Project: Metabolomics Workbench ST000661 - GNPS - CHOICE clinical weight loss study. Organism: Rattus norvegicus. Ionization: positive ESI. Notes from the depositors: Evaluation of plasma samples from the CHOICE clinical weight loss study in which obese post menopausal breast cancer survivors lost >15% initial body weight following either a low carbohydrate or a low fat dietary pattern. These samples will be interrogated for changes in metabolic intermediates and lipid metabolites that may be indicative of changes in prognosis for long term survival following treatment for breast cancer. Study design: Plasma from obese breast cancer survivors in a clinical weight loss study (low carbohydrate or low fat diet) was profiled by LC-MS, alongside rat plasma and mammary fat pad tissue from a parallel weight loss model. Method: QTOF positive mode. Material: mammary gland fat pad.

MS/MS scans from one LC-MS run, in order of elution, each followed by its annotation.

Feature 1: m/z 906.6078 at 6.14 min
top [over 70%]	629.551 [C41H73O4+]
mid [10 to 30%]	355.071 [C19H16O5P+] 561.457 577.432 [C31H61O9+] 853.656 889.579 [C47H86O13P+]
low [up to 10%]	293.212 [C18H29O3+] 341.016 643.447 871.654
Annotation: Level 3: PI 38:3 | C47H85O13P | [M+NH4]+. Only the total of carbons and double bonds is known.

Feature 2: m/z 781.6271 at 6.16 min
top [over 70%]	184.074 [C5H15NO4P+]
mid [10 to 30%]	125.001 [C2H6O4P+] 598.488 722.485 758.566 781.629 [C45H86N2O6P+ (precursor)]
low [up to 10%]	502.337 576.511 [C33H71NO4P+] 597.483 758.597
Annotation: Lipid SM 40:4;O2 (C45H85N2O6P, [M+H]+); chains and positions are not fixed. (p = 0.93)

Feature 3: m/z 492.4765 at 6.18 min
top [over 70%]	236.238 [C16H30N+] 264.270 [C18H34N+] 492.481 [C32H62NO2+ (precursor)]
mid [10 to 30%]	252.281 462.486 474.465 [C32H60NO+]
low [up to 10%]	224.238 [C15H30N+] 252.267 [C17H34N+] 254.246
Annotation: The ion is C32H62NO2+. (p = 1.00)

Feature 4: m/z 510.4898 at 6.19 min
top [over 70%]	492.479 [C32H62NO2+]
high [30 to 70%]	236.237 [C16H30N+] 264.270 [C18H34N+]
mid [10 to 30%]	254.251 510.491 [C32H64NO3+ (precursor)]
low [up to 10%]	224.240 236.272 282.280 [C18H36NO+] 474.471
Annotation: Lipid: Cer 32:1;O2 (C32H63NO3, [M+H]+). Only the total of carbons and double bonds is known.

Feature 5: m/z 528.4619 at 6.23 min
top [over 70%]	493.425 [C31H57O4+]
high [30 to 70%]	229.179 [C13H25O3+] 339.290 [C21H39O3+]
mid [10 to 30%]	528.464 [C31H62NO5+ (precursor)]
low [up to 10%]	257.210 [C15H29O3+] 283.227 [C17H31O3+] 285.242 311.260 [C19H35O3+] 511.434 [C31H59O5+]
Annotation: Level 3: DG 10:0_18:1 | C31H58O5 | [M+NH4]+.

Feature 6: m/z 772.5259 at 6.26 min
top [over 70%]	339.290 [C21H39O3+] 385.275 [C25H37O3+]
high [30 to 70%]	388.262 631.508
mid [10 to 30%]	184.073 [C5H15NO4P+] 336.288 361.275 [C23H37O3+] 629.539
low [up to 10%]	412.260 [C22H39NO4P+] 434.266 [C21H41NO6P+]
Annotation: The ion is C45H75NO7P+. (p = 1.00)

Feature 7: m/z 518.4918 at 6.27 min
top [over 70%]	262.254 [C18H32N+] 518.494 [C34H64NO2+ (precursor)]
mid [10 to 30%]	280.264 [C18H34NO+]
low [up to 10%]	250.254 [C17H32N+] 500.482 [C34H62NO+]
Annotation: The ion is C34H64NO2+. (p = 1.00)

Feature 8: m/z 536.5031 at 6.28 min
top [over 70%]	262.254 [C18H32N+] 518.494 [C34H64NO2+]
mid [10 to 30%]	280.264 [C18H34NO+] 536.505 [C34H66NO3+ (precursor)]
low [up to 10%]	250.252 [C17H32N+] 500.484 [C34H62NO+]
Annotation: Likely formula C34H65NO3 ([M+H]+, ion C34H66NO3+). Likely class: Sphingolipids. (p = 1.00)

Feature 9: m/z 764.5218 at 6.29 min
top [over 70%]	579.535 [C37H71O4+] 623.504 [C41H67O4+] 764.528 [C43H75NO8P+ (precursor)]
Annotation: Fragments are those of a phosphatidylethanolamine. Mass fits PE 38:6, C43H74NO8P, as [M+H]+. Only the total of carbons and double bonds is known.

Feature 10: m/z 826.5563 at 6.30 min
top [over 70%]	641.551 [C42H73O4+] 826.563 [C45H81NO10P+ (precursor)]
high [30 to 70%]	627.534 [C41H71O4+]
mid [10 to 30%]	341.308 [C24H39N+•] 355.321 [C22H43O3+]
low [up to 10%]	361.276 629.550 [C41H73O4+] 654.566 808.600
Annotation: [M+H]+ of PS 39:4, C45H80NO10P (rule-based lipid annotation). Only the total of carbons and double bonds is known.

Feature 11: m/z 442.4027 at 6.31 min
top [over 70%]	425.381 [C30H49O+] 442.402 [C30H52NO+ (precursor)]
high [30 to 70%]	109.104 135.117 [C10H15+] 137.133 [C10H17+] 177.157 425.397
mid [10 to 30%]	165.127 [C11H17O+] 173.132 [C13H17+] 407.372
Annotation: The ion is C30H52NO+. (p = 0.96).
Possible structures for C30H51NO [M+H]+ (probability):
- 0.13 C=C(C)C1CCC2(CO)CCC3(C)C(CCC4C5(C)CCC(N)C(C)(C)C5CCC43C)C12
- 0.08 CC1(C)CCC23CCC4(C)C(CCC5C6(C)CCC(N)C(C)(C)C6CCC54C)C2C1OC3
- 0.06 CC1(C)CCC2(CN)CCC3(C)C(=CCC4C5(C)CCC(O)C(C)(C)C5CCC43C)C2C1
- 0.04 C=C(C)C1CCC2(CO)CCC3(C)C(CCC4C5(C)CCCNC(C)(C)C5CCC43C)C12
- 0.03 C=C(C)C1CCC2(C)C(CC=C3C4C(C)C(C)CCC4(CO)CCC32C)C1(C)CCCN
- 0.66 something else

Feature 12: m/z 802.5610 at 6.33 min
top [over 70%]	617.550 [C40H73O4+] 802.569 [C43H81NO10P+ (precursor)]
high [30 to 70%]	603.529
mid [10 to 30%]	785.599
low [up to 10%]	184.073 491.368 [C30H52O3P+] 505.357 607.554 613.471 627.535 [C41H71O4+]
Annotation: Level 3: PS 37:2 | C43H80NO10P | [M+H]+.

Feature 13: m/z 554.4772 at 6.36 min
top [over 70%]	257.212 [C15H29O3+] 337.275 [C21H37O3+] 519.441 [C33H59O4+]
mid [10 to 30%]	554.478 [C33H64NO5+ (precursor)]
low [up to 10%]	183.175 [C12H23O+] 245.227 263.238 [C18H31O+] 537.451 [C33H61O5+]
Annotation: DG 12:0_18:2, C33H60O5, [M+NH4]+; diacylglycerol by its class-specific fragments.

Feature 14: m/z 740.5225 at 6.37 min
top [over 70%]	599.504 [C39H67O4+]
high [30 to 70%]	740.522 [C41H75NO8P+ (precursor)]
mid [10 to 30%]	313.275 [C19H37O3+]
Annotation: Level 3: PE 36:4 | C41H74NO8P | [M+H]+. Sum composition; the individual chains are not resolved.

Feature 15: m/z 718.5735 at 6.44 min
top [over 70%]	718.573 [C40H81NO7P+ (precursor)]
high [30 to 70%]	184.074 [C5H15NO4P+]
mid [10 to 30%]	577.506
low [up to 10%]	575.500 576.507
Annotation: ether phosphatidylcholine; PC O-32:1; C40H80NO7P; [M+H]+.

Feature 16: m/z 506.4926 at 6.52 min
top [over 70%]	250.252 [C17H32N+] 506.493 [C33H64NO2+ (precursor)]
mid [10 to 30%]	264.268 [C18H34N+] 268.262 [C17H34NO+]
low [up to 10%]	82.068 238.256 488.467
Annotation: Likely formula C33H65NO3 ([M+H-H2O]+, ion C33H64NO2+). Likely class: Sphingolipids. (p = 0.97)

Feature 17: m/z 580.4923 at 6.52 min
top [over 70%]	337.274 [C21H37O3+] 545.455 [C35H61O4+]
high [30 to 70%]	283.227 [C17H31O3+] 580.492 [C35H66NO5+ (precursor)]
mid [10 to 30%]	563.467 [C35H63O5+]
low [up to 10%]	263.236 [C18H31O+]
Annotation: Level 3: DG 14:1_18:2 | C35H62O5 | [M+NH4]+.

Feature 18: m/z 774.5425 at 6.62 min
top [over 70%]	774.543 [C45H77NO7P+ (precursor)]
high [30 to 70%]	385.274
mid [10 to 30%]	390.278 633.521
low [up to 10%]	184.075 [C12H10NO+] 292.300 387.291 [C25H39O3+] 388.262 508.282 [C27H43NO6P+] 756.533
Annotation: Likely formula C45H76NO7P ([M+H]+, ion C45H77NO7P+). Likely class: Glycerophospholipids. (p = 1.00)

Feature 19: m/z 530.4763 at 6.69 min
top [over 70%]	495.439 [C31H59O4+]
high [30 to 70%]	285.242 [C17H33O3+] 313.274 [C19H37O3+]
mid [10 to 30%]	257.211 [C15H29O3+] 530.477 [C31H64NO5+ (precursor)]
low [up to 10%]	513.445
Annotation: [M+NH4]+ of DG 28:0, C31H60O5 (rule-based lipid annotation). Only the total of carbons and double bonds is known.

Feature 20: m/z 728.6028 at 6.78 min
top [over 70%]	710.590 [C42H80NO7+]
high [30 to 70%]	264.267 548.543 [C36H70NO2+]
mid [10 to 30%]	337.275 [C21H37O3+] 339.287 340.293 341.295 390.276 [C24H38O4+•] 530.530 [C36H68NO+] 587.533
Annotation: HexCer 18:1;O2/18:0, C42H81NO8, [M+H]+; hexosylceramide by its class-specific fragments.

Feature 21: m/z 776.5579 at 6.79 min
top [over 70%]	776.556 [C45H79NO7P+ (precursor)]
mid [10 to 30%]	387.290 [C25H39O3+] 389.305 [C25H41O3+] 390.277 [C20H41NO4P+] 635.539
low [up to 10%]	184.074 [C5H15NO4P+] 388.260 [C20H39NO4P+] 510.299 [C27H45NO6P+] 627.549 758.540
Annotation: The ion is C45H79NO7P+. (p = 0.99)

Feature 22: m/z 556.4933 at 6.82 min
top [over 70%]	521.455 [C33H61O4+]
high [30 to 70%]	257.211 [C15H29O3+] 339.289 [C21H39O3+]
mid [10 to 30%]	285.242 [C17H33O3+] 311.258 [C19H35O3+] 556.492 [C33H66NO5+ (precursor)]
low [up to 10%]	283.227 313.273 539.466 [C33H63O5+]
Annotation: DG 30:1, C33H62O5, [M+NH4]+; diacylglycerol by its class-specific fragments. Sum composition; the individual chains are not resolved.

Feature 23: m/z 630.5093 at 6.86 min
top [over 70%]	285.243 [C17H33O3+] 630.507 [C39H68NO5+ (precursor)]
high [30 to 70%]	613.480 [C39H65O5+]
mid [10 to 30%]	311.243 385.271 595.472 [C39H63O4+]
low [up to 10%]	211.208 262.257 293.223 309.242 [C19H33O3+]
Annotation: Lipid: DG 14:0_22:6 (C39H64O5, [M+NH4]+).

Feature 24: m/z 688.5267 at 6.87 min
top [over 70%]	688.526 [C38H75NO7P+ (precursor)]
mid [10 to 30%]	299.258 [C18H35O3+] 311.260 [C19H35O3+] 325.273 [C20H37O3+] 547.509 [C36H67O3+]
low [up to 10%]	313.272 339.291 [C21H39O3+] 364.261 [C18H39NO4P+] 378.275 [C19H41NO4P+] 390.282
Annotation: Likely formula C38H74NO7P ([M+H]+, ion C38H75NO7P+). Likely class: Glycerophospholipids. (p = 0.96)

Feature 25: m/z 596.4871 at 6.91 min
top [over 70%]	596.487 [C35H66NO6+ (precursor)]
high [30 to 70%]	299.221 [C17H31O4+] 379.285 [C23H39O4+] 407.315 [C25H43O4+] 491.408 [C31H55O4+]
mid [10 to 30%]	519.439 [C33H59O4+]
low [up to 10%]	183.173 245.227 [C18H29+] 263.236 [C18H31O+] 579.459
Annotation: Level 3: TG 32:2 | C35H62O6 | [M+NH4]+. Sum composition; the individual chains are not resolved.

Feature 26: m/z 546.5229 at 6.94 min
top [over 70%]	262.253 [C18H32N+] 546.524 [C36H68NO2+ (precursor)]
mid [10 to 30%]	264.269 [C18H34N+] 280.263 [C18H34NO+]
low [up to 10%]	250.253 [C17H32N+] 282.278 [C18H36NO+] 528.515 [C36H66NO+]
Annotation: The ion is C36H68NO2+. Likely class: Fatty Acyls. (p = 1.00)

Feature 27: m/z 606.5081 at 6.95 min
top [over 70%]	285.242 [C17H33O3+] 606.514 [C37H68NO5+ (precursor)]
high [30 to 70%]	339.289 [C21H39O3+] 571.473 [C37H63O4+] 589.482 [C37H65O5+]
mid [10 to 30%]	269.227 [C20H29+] 287.238 [C20H31O+] 337.274 [C21H37O3+] 361.273 [C23H37O3+]
low [up to 10%]	203.179 [C15H23+]
Annotation: Level 3: DG 34:4 | C37H64O5 | [M+NH4]+.

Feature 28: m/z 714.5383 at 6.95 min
top [over 70%]	714.544 [C40H77NO7P+ (precursor)]
mid [10 to 30%]	337.276 [C21H37O3+] 339.289 [C21H39O3+] 376.261 [C19H39NO4P+] 378.276 [C19H41NO4P+]
low [up to 10%]	325.273 [C20H37O3+] 390.281 [C27H36NO+] 573.525 [C38H69O3+] 696.530 [C40H75NO6P+] 712.291
Annotation: Likely formula C40H76NO7P ([M+H]+, ion C40H77NO7P+). Likely class: Glycerophospholipids. (p = 0.93)

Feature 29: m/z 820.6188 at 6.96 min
top [over 70%]	820.621 [C48H87NO7P+ (precursor)]
mid [10 to 30%]	184.074 [C5H15NO4P+] 679.566
low [up to 10%]	341.306 [C21H41O3+] 627.532 [C41H71O4+] 818.010
Annotation: Level 3: PC O-40:6 | C48H86NO7P | [M+H]+.

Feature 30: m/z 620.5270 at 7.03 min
top [over 70%]	585.486 [C38H65O4+]
high [30 to 70%]	323.257 [C20H35O3+] 337.276 [C21H37O3+] 603.500 [C38H67O5+] 620.521 [C38H70NO5+ (precursor)]
mid [10 to 30%]	325.276 [C20H37O3+]
low [up to 10%]	261.226 335.262 339.294 602.514 [C38H68NO4+]
Annotation: [M+NH4]+ of DG 35:4, C38H66O5 (rule-based lipid annotation). Sum composition; the individual chains are not resolved.

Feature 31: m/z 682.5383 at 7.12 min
top [over 70%]	682.541 [C43H72NO5+ (precursor)]
high [30 to 70%]	337.275 [C21H37O3+] 361.274 [C23H37O3+] 665.519 [C43H69O5+]
mid [10 to 30%]	647.503 [C43H67O4+]
low [up to 10%]	269.230 311.237 [C22H31O+] 335.259 [C21H35O3+] 385.282 647.529 [C43H69NO3+•]
Annotation: DG 40:8, C43H68O5, [M+NH4]+; diacylglycerol by its class-specific fragments.

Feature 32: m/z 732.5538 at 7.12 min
top [over 70%]	591.534 [C38H71O4+]
high [30 to 70%]	184.073 [C5H15NO4P+]
low [up to 10%]	601.518
Annotation: The ion is C40H79NO8P+. Likely class: Glycerophospholipids. (p = 0.99)

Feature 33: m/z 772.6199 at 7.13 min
top [over 70%]	772.618 [C44H87NO7P+ (precursor)]
high [30 to 70%]	184.074 [C5H15NO4P+] 631.557
low [up to 10%]	264.270 [C18H34N+] 574.555 [C38H72NO2+] 592.564 [C38H74NO3+] 629.553 [C41H73O4+] 630.552 754.617
Annotation: ether phosphatidylcholine; PC O-36:2; C44H86NO7P; [M+H]+.

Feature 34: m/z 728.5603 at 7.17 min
top [over 70%]	339.290 [C21H39O3+]
high [30 to 70%]	390.276 [C20H41NO4P+] 728.556 [C41H79NO7P+ (precursor)]
mid [10 to 30%]	587.538 [C39H71O3+]
low [up to 10%]	292.300 [C20H38N+] 462.297 [C23H45NO6P+] 710.545 [C41H77NO6P+]
Annotation: Lipid PE O-36:3 (C41H78NO7P, [M+H]+); chains and positions are not fixed. (p = 0.94)

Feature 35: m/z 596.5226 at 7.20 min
top [over 70%]	561.485 [C36H65O4+]
high [30 to 70%]	299.258 [C18H35O3+] 337.273 [C21H37O3+] 596.523 [C36H70NO5+ (precursor)]
low [up to 10%]	263.236 [C18H31O+] 311.259 [C19H35O3+] 325.274 579.493
Annotation: DG 15:0_18:2, C36H66O5, [M+NH4]+; diacylglycerol by its class-specific fragments.

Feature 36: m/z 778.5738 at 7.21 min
top [over 70%]	778.573 [C45H81NO7P+ (precursor)]
high [30 to 70%]	389.305 [C25H41O3+]
mid [10 to 30%]	390.277 637.554
low [up to 10%]	387.288 [C25H39O3+] 512.313 [C27H47NO6P+] 760.564
Annotation: Likely formula C45H80NO7P ([M+H]+, ion C45H81NO7P+). Likely class: Glycerophospholipids. (p = 0.99)

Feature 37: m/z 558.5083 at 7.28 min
top [over 70%]	313.274 [C19H37O3+] 523.472 [C33H63O4+]
high [30 to 70%]	285.243 [C17H33O3+]
mid [10 to 30%]	558.508 [C33H68NO5+ (precursor)]
low [up to 10%]	541.484 [C33H65O5+]
Annotation: Level 3: DG 14:0_16:0 | C33H64O5 | [M+NH4]+.

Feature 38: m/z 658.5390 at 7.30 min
top [over 70%]	311.258 [C19H35O3+] 658.538 [C41H72NO5+ (precursor)]
high [30 to 70%]	337.274 [C21H37O3+] 623.500 641.516 [C41H69O5+]
mid [10 to 30%]	387.290 [C25H39O3+]
low [up to 10%]	269.228 [C20H29+] 295.243 [C22H31+] 313.253 [C22H33O+] 361.274 [C23H37O3+]
Annotation: DG 38:6, C41H68O5, [M+NH4]+; diacylglycerol by its class-specific fragments.
